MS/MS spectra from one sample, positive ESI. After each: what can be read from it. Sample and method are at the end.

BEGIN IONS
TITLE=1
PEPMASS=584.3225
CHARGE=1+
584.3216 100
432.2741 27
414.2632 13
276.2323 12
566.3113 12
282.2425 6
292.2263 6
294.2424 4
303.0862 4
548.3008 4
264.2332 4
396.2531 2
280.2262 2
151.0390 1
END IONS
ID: Ion formula probably C33H46NO8+. Confidence 0.83. tR 5.3 min.
Annotated peaks: 584.3216 = precursor | 566.3113 = C33H44NO7+ loss of H2O | 548.3008 = C33H42NO6+ loss of 2 H2O | 432.2741 = C25H38NO5+ | 414.2632 = C25H36NO4+ | 396.2531 = C25H34NO3+ | 303.0862 = C16H15O6+ | 294.2424 = C18H32NO2+ | 292.2263 = C18H30NO2+ | 282.2425 = C17H32NO2+ | 280.2262 = C17H30NO2+ | 276.2323 = C18H30NO+ | 264.2332 = C17H30NO+ | 151.0390 = C8H7O3+

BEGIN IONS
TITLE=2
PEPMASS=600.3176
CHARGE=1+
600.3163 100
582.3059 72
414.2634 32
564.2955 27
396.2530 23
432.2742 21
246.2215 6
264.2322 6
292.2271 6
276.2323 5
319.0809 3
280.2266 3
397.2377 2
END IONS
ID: Ion formula probably C33H46NO9+. Confidence 0.64. tR 5.6 min.
Annotated peaks: 600.3163 = precursor | 582.3059 = C33H44NO8+ loss of H2O | 564.2955 = C33H42NO7+ loss of 2 H2O | 432.2742 = C25H38NO5+ | 414.2634 = C25H36NO4+ | 396.2530 = C25H34NO3+ | 319.0809 = C16H15O7+ | 292.2271 = C18H30NO2+ | 276.2323 = C18H30NO+ | 264.2322 = C17H30NO+ | 246.2215 = C17H28N+

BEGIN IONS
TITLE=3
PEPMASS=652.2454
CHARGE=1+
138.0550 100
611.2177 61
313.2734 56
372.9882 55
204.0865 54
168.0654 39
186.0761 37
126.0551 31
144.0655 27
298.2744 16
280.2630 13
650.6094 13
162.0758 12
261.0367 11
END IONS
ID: The ion is best explained as C27H42NO17+. tR 8.5 min.
Annotated peaks: 611.2177 = C25H39O17+ loss of C2H3N | 372.9882 = C9H9O16+ | 313.2734 = C19H37O3+ | 298.2744 = C18H36NO2+ | 280.2630 = C18H34NO+ | 204.0865 = C8H14NO5+ | 186.0761 = C8H12NO4+ | 168.0654 = C8H10NO3+ | 162.0758 = C6H12NO4+

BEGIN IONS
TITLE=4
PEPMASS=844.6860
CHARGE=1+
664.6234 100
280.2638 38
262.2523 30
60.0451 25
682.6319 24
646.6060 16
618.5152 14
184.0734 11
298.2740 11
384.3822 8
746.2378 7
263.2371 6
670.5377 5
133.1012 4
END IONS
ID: Ion C48H94NO10+, likely [M+H]+ of C48H93NO10; structure open. Class: Sphingolipids. Confidence 0.95. tR 7.4 min.
Annotated peaks: 682.6319 = C42H84NO5+ | 664.6234 = C42H82NO4+ | 646.6060 = C46H78O+• | 384.3822 = C24H50NO2+ | 298.2740 = C18H36NO2+ | 280.2638 = C18H34NO+ | 263.2371 = C18H31O+ | 262.2523 = C18H32N+ | 184.0734 = C9H12O4+• | 133.1012 = C10H13+ | 60.0451 = C2H6NO+

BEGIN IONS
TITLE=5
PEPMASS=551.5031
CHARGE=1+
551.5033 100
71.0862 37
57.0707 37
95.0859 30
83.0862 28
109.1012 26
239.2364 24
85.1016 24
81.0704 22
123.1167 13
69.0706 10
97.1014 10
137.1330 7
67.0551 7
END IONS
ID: Composition C35H67O4+; not identified further. Class: Glycerolipids. Confidence 1.00. tR 7.3 min.
Annotated peaks: 551.5033 = precursor | 239.2364 = C16H31O+ | 137.1330 = C10H17+ | 123.1167 = C9H15+ | 109.1012 = C8H13+ | 97.1014 = C7H13+ | 95.0859 = C7H11+ | 85.1016 = C6H13+ | 83.0862 = C6H11+ | 81.0704 = C6H9+ | 71.0862 = C5H11+ | 69.0706 = C5H9+ | 67.0551 = C5H7+ | 57.0707 = C4H9+

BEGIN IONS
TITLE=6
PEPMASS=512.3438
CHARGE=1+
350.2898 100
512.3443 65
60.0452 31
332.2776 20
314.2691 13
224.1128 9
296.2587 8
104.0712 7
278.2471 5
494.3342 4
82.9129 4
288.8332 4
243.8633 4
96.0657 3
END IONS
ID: Ion C24H50NO10+, likely [M+H]+ of C24H49NO10; structure open. Confidence 0.93. tR 5.5 min.
Annotated peaks: 512.3443 = precursor | 494.3342 = C24H48NO9+ loss of H2O | 350.2898 = C18H40NO5+ | 314.2691 = C18H36NO3+ | 278.2471 = C18H32NO+ | 224.1128 = C8H18NO6+ | 104.0712 = C4H10NO2+ | 60.0452 = C2H6NO+

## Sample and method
Sample origin: Neptunia lutea
Acquired on: Orbitrap Fusion
Sample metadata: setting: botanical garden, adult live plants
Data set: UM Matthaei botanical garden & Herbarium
